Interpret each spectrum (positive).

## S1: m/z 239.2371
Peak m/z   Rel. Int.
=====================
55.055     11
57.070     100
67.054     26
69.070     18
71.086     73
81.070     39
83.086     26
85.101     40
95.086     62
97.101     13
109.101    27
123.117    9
Ion formula C16H31O+; adduct and structure open. Confidence 1.00. Retention time: 0.0 min.
Peaks:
  123.117: C9H15+
  109.101: C8H13+
  97.101: C7H13+
  95.086: C7H11+
  85.101: C6H13+
  83.086: C6H11+
  81.070: C6H9+
  71.086: C5H11+
  69.070: C5H9+
  67.054: C5H7+
  57.070: C4H9+
  55.055: C4H7+

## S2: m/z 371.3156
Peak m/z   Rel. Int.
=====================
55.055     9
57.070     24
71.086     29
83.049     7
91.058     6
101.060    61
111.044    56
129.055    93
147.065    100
Level 2: Di(2-ethylhexyl) adipate | C22H42O4 | [M+H]+ | CCCCC(CC)COC(=O)CCCCC(=O)OCC(CC)CCCC Regioisomers cannot be ruled out by MS2. Retention time: 0.1 min.
Peaks:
  147.065: C6H11O4+
  129.055: C6H9O3+
  111.044: C6H7O2+
  101.060: C5H9O2+
  83.049: C5H7O+
  71.086: C5H11+
  57.070: C4H9+
  55.055: C4H7+

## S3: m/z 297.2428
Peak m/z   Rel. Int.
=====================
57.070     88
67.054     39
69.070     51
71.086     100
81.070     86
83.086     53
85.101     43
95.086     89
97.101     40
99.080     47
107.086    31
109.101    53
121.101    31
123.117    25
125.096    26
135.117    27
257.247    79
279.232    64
Ion formula C18H33O3+; adduct and structure open. Confidence 1.00. Retention time: 0.1 min.
Peaks:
  279.232: C18H31O2+ (loss of H2O)
  135.117: C10H15+
  125.096: C8H13O+
  123.117: C9H15+
  121.101: C9H13+
  109.101: C8H13+
  107.086: C8H11+
  99.080: C6H11O+
  97.101: C7H13+
  95.086: C7H11+
  85.101: C6H13+
  83.086: C6H11+
  81.070: C6H9+
  71.086: C5H11+
  69.070: C5H9+
  67.054: C5H7+
  57.070: C4H9+

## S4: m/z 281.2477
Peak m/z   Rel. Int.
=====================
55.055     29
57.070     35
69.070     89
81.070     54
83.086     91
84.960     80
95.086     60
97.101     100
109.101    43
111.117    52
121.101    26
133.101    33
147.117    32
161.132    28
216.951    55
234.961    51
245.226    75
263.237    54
Ion formula C18H33O2+; adduct and structure open. Class: Fatty Acyls. Confidence 1.00. Retention time: 0.2 min.
Peaks:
  263.237: C18H31O+ (loss of H2O)
  245.226: C18H29+ (loss of 2 H2O)
  147.117: C11H15+
  133.101: C10H13+
  121.101: C9H13+
  111.117: C8H15+
  109.101: C8H13+
  97.101: C7H13+
  95.086: C7H11+
  83.086: C6H11+
  81.070: C6H9+
  69.070: C5H9+
  57.070: C4H9+
  55.055: C4H7+

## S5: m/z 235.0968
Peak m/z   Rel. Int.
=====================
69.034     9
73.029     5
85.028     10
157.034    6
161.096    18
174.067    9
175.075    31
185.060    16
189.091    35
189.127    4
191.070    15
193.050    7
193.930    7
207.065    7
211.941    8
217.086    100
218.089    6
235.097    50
Ion C13H15O4+, likely [M+H]+ of C13H14O4; structure open. Confidence 0.81. Retention time: 0.3 min.
Peaks:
  235.097: C13H15O4+ (precursor)
  217.086: C13H13O3+ (loss of H2O)
  207.065: C11H11O4+ (loss of C2H4)
  193.050: C10H9O4+ (loss of C3H6)
  191.070: C11H11O3+ (loss of C2H4O)
  189.091: C12H13O2+ (loss of CH2O2)
  185.060: C12H9O2+ (loss of CH6O2)
  175.075: C11H11O2+ (loss of C2H4O2)
  161.096: C11H13O+ (loss of C2H2O3)
  85.028: C4H5O2+
  73.029: C3H5O2+
  69.034: C4H5O+

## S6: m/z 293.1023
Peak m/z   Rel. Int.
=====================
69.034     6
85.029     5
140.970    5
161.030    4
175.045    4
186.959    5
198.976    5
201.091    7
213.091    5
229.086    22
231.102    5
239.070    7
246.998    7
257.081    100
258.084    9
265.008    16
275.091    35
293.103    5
[M+H]+ of C15H16O6. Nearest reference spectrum Altenuene, COc1cc(O)c2c(c1)C1=CC(O)C(O)CC1(C)OC2=O; the fit is partial, so an isomer is as likely. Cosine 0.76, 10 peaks. Retention time: 0.3 min.
Peaks:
  293.103: C15H17O6+ (precursor)
  275.091: C15H15O5+ (loss of H2O)
  257.081: C15H13O4+ (loss of 2 H2O)
  239.070: C15H11O3+ (loss of 3 H2O)
  231.102: C14H15O3+ (loss of CH2O3)
  229.086: C14H13O3+ (loss of CH2O2 + H2O)
  213.091: C14H13O2+ (loss of CH4O4)
  201.091: C13H13O2+ (loss of C2H4O4)
  69.034: C4H5O+

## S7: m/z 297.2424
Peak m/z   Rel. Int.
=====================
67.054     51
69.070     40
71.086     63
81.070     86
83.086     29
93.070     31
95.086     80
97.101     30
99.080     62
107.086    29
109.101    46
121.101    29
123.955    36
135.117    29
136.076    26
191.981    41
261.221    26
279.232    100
Ion formula C18H33O3+; adduct and structure open. Confidence 1.00. Retention time: 0.4 min.
Peaks:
  279.232: C18H31O2+ (loss of H2O)
  261.221: C18H29O+ (loss of 2 H2O)
  135.117: C10H15+
  121.101: C9H13+
  109.101: C8H13+
  107.086: C8H11+
  99.080: C6H11O+
  97.101: C7H13+
  95.086: C7H11+
  93.070: C7H9+
  83.086: C6H11+
  81.070: C6H9+
  71.086: C5H11+
  69.070: C5H9+
  67.054: C5H7+

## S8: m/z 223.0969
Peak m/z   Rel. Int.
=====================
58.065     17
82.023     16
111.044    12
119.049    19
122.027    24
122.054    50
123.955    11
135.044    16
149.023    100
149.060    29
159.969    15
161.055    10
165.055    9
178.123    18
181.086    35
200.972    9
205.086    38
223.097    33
Ion C12H15O4+, likely [M+H]+ of C12H14O4; structure open. Confidence 0.99. Retention time: 0.4 min.
Peaks:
  223.097: C12H15O4+ (precursor)
  205.086: C12H13O3+ (loss of H2O)
  181.086: C10H13O3+ (loss of C2H2O)
  165.055: C9H9O3+ (loss of C3H6O)
  149.060: C9H9O2+ (loss of C3H6O2)
  149.023: C8H5O3+ (loss of C4H10O)
  135.044: C8H7O2+ (loss of C4H8O2)
  119.049: C8H7O+
  111.044: C6H7O2+

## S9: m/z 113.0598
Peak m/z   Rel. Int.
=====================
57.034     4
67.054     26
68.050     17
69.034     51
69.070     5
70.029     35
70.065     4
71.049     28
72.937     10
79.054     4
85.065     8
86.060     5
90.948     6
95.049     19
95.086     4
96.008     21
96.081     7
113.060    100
Ion formula C6H9O2+; adduct and structure open. Confidence 1.00. Retention time: 0.4 min.
Structure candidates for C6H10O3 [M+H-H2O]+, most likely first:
  (Hydroxyethyl)methacrylate, C=C(C)C(=O)OCCO: 0.14
  not listed: 0.86
Peaks:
  113.060: C6H9O2+ (precursor)
  95.049: C6H7O+ (loss of H2O)
  85.065: C5H9O+ (loss of CO)
  71.049: C4H7O+ (loss of C2H2O)
  69.070: C5H9+ (loss of CO2)
  69.034: C4H5O+ (loss of C2H4O)
  67.054: C5H7+ (loss of CH2O2)
  57.034: C3H5O+ (loss of C3H4O)

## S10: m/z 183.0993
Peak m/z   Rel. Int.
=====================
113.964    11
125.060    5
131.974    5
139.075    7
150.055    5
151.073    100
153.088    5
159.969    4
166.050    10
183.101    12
Ion formula C6H11N6O+; adduct and structure open. May be an in-source fragment. Confidence 0.94. Retention time: 0.5 min.

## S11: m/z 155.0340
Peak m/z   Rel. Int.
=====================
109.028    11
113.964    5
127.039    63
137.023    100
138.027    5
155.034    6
Ion C7H7O4+, likely [M+H]+ of C7H6O4; structure open. Confidence 0.99. Retention time: 0.5 min.
Structure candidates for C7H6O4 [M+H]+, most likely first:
  Xylaric acid, O=C(O)Cc1coccc1=O: 0.13
  not listed: 0.87
Peaks:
  155.034: C7H7O4+ (precursor)
  137.023: C7H5O3+ (loss of H2O)
  127.039: C6H7O3+ (loss of CO)
  109.028: C6H5O2+ (loss of CH2O2)

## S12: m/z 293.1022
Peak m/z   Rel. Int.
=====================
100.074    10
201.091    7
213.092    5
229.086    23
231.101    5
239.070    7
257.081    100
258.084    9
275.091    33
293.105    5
Altenuene, COc1cc(O)c2c(c1)C1=CC(O)C(O)CC1(C)OC2=O; C15H16O6, [M+H]+. No standard was run. Confidence 0.92. Retention time: 0.5 min.
Structure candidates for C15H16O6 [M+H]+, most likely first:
  Altenuene, COc1cc(O)c2c(c1)C1=CC(O)C(O)CC1(C)OC2=O: 0.92
  not listed: 0.08
Peaks:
  293.105: C15H17O6+ (precursor)
  275.091: C15H15O5+ (loss of H2O)
  257.081: C15H13O4+ (loss of 2 H2O)
  239.070: C15H11O3+ (loss of 3 H2O)
  231.101: C14H15O3+ (loss of CH2O3)
  229.086: C14H13O3+ (loss of CH2O2 + H2O)
  213.092: C14H13O2+ (loss of CH4O4)
  201.091: C13H13O2+ (loss of C2H4O4)

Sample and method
Sample origin: Alternaria
Instrument: Q Exactive
Extract: ethyl acetate
Time: 3 weeks
Material: fungal culture extract
Method: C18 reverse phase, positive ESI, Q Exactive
Study: Chemical and Genetic Fungal Diversity
